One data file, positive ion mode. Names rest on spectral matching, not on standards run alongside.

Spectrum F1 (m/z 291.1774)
(85.922, 8);(119.151, 7);(148.033, 7);(157.083, 100) "C6H14NaO3+ (C6H14O3 lost)";(158.088, 22);(161.060, 8);(226.896, 8);(251.147, 8);(256.920, 10);(273.189, 7)
Annotation: Composition C12H28NaO6+; not identified further. Another ion of the same compound would help confirm this. (p = 0.93). RT 85 s.

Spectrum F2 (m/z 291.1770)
(107.068, 9);(156.859, 7);(157.083, 100) "C6H14NaO3+ (C6H14O3 lost)";(158.088, 7);(159.086, 7);(161.058, 9);(193.953, 6);(228.976, 7);(241.059, 11);(275.256, 6)
Annotation: Composition C12H28NaO6+; not identified further. Another ion of the same compound would help confirm this. (p = 0.92). RT 87 s.

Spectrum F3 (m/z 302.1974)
(84.044, 8) "C4H6NO+";(95.084, 2);(102.054, 19) "C4H8NO2+";(130.050, 80) "C5H8NO3+ (C10H20O2 lost)";(131.053, 3);(148.061, 100) "C5H10NO4+ (C10H18O lost)";(149.064, 8);(155.143, 16) "C10H19O+ (C5H9NO4 lost)";(284.185, 5) "C15H26NO4+ (H2O lost)";(302.197, 42) "C15H28NO5+ (precursor)"
Annotation: [M+H]+ of Glu-C10:0 (C15H27NO5); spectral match. CCCCCCCCCC(=O)NC(CCC(=O)O)C(=O)O Regioisomers cannot be ruled out by MS2. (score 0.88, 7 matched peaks). RT 282 s.

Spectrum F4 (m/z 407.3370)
(89.058, 33);(133.084, 62);(169.193, 11);(177.111, 28);(195.124, 12) "C8H19O5+";(239.148, 37) "C10H23O6+ (C12H24 lost)";(240.156, 9);(257.246, 9);(363.309, 9);(407.336, 100) "C22H47O6+ (precursor)"
Annotation: Formula C22H46O6, ion [M+H]+. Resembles Laureth-5 (CCCCCCCCCCCCOCCOCCOCCOCCOCCO) but not peak for peak; possibly an isomer. The spectrum does not place double bonds or branches. RT 373 s.

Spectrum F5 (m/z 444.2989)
(89.058, 9);(133.086, 9) "C6H13O3+";(151.096, 19) "C6H15O4+";(197.221, 3);(231.053, 3);(347.316, 100) "C20H43O4+ (H3NO3S lost)";(348.318, 17);(348.360, 3);(349.321, 4);(364.340, 9)
Annotation: C20H46NO7S+; most likely C20H42O7S as [M+NH4]+. No structure assigned. Class: Organic sulfuric acids and derivatives. (p = 0.97). RT 410 s.
Structure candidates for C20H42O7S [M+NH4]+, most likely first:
  2-[2-(2-tetradecoxyethoxy)ethoxy]ethyl hydrogen sulfate, CCCCCCCCCCCCCCOCCOCCOCCOS(=O)(=O)O (0.50)
  not listed (0.50)

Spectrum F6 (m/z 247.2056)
(123.115, 4);(133.100, 8) "C10H13+ (C7H14O lost)";(147.115, 4) "C11H15+ (C6H12O lost)";(161.132, 17) "C12H17+ (C5H10O lost)";(162.134, 5);(163.110, 4) "C11H15O+ (C6H12 lost)";(189.163, 5) "C14H21+ (C3H6O lost)";(191.143, 5) "C13H19O+ (C4H8 lost)";(229.193, 9) "C17H25+ (H2O lost)";(247.206, 100) "C17H27O+ (precursor)"
Annotation: Composition C17H27O+; not identified further. (p = 0.99). RT 426 s.

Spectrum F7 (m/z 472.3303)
(89.059, 18) "C4H9O2+";(113.129, 5);(133.085, 8) "C6H13O3+";(134.088, 11);(151.096, 25) "C6H15O4+";(375.347, 100) "C22H47O4+ (H3NO3S lost)";(375.407, 6);(376.349, 31);(377.354, 7);(392.373, 17)
Annotation: Composition C22H50NO7S+; not identified further. Another ion of the same compound would help confirm this. (p = 0.92). RT 467 s.

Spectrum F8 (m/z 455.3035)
(89.058, 5) "C4H9O2+";(133.087, 13) "C6H13O3+";(151.096, 38) "C6H15O4+";(152.098, 5);(198.156, 2);(313.313, 3);(314.316, 3);(375.347, 100) "C22H47O4+ (SO3 lost)";(376.349, 28);(377.350, 6)
Annotation: C22H47O7S+; most likely C22H46O7S as [M+H]+. No structure assigned. (p = 0.97). RT 468 s.
Structure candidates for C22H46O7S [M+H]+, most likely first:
  2-[2-(2-hexadecoxyethoxy)ethoxy]ethyl hydrogen sulfate, CCCCCCCCCCCCCCCCOCCOCCOCCOS(=O)(=O)O (0.46)
  not listed (0.54)

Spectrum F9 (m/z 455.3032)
(85.101, 5) "C6H13+";(89.059, 20) "C4H9O2+";(127.146, 4);(133.086, 17) "C6H13O3+";(151.096, 42) "C6H15O4+";(152.097, 6);(375.346, 100) "C22H47O4+ (SO3 lost)";(375.427, 4);(376.348, 23);(377.349, 5)
Annotation: C22H47O7S+; most likely C22H46O7S as [M+H]+. No structure assigned. (p = 0.97). RT 469 s.
Structure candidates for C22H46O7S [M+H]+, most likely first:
  2-[2-(2-hexadecoxyethoxy)ethoxy]ethyl hydrogen sulfate, CCCCCCCCCCCCCCCCOCCOCCOCCOS(=O)(=O)O (0.46)
  not listed (0.54)

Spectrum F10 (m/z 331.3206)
(85.099, 8);(89.059, 39);(99.116, 6) "C7H15+";(107.070, 100) "C4H11O3+";(108.073, 10);(111.117, 6) "C8H15+";(113.130, 5);(141.164, 9) "C10H21+ (C10H22O3 lost)";(226.265, 5);(331.321, 14) "C20H43O3+ (precursor)"
Annotation: C20H43O3+; most likely C20H42O3 as [M+H]+. No structure assigned. (p = 0.93). RT 502 s.
Structure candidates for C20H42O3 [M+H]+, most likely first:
  2-(2-hexadecoxyethoxy)ethanol, CCCCCCCCCCCCCCCCOCCOCCO (0.21)
  not listed (0.79)

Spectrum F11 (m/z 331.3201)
(85.098, 6);(89.060, 15);(90.062, 7);(97.102, 8) "C7H13+";(107.070, 100) "C4H11O3+";(108.074, 16);(113.078, 9);(113.133, 7) "C8H17+";(149.058, 6);(225.256, 8) "C16H33+ (C4H10O3 lost)"
Annotation: C20H43O3+; most likely C20H42O3 as [M+H]+. No structure assigned. (p = 0.93). RT 503 s.
Structure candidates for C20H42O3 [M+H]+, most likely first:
  2-(2-hexadecoxyethoxy)ethanol, CCCCCCCCCCCCCCCCOCCOCCO (0.21)
  not listed (0.79)

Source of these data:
Species named by the depositors: Homo sapiens
Mass spectrometer: maXis
Material: personal beauty product
Method: UPLC-Q-TOF maXis positive mode
Title: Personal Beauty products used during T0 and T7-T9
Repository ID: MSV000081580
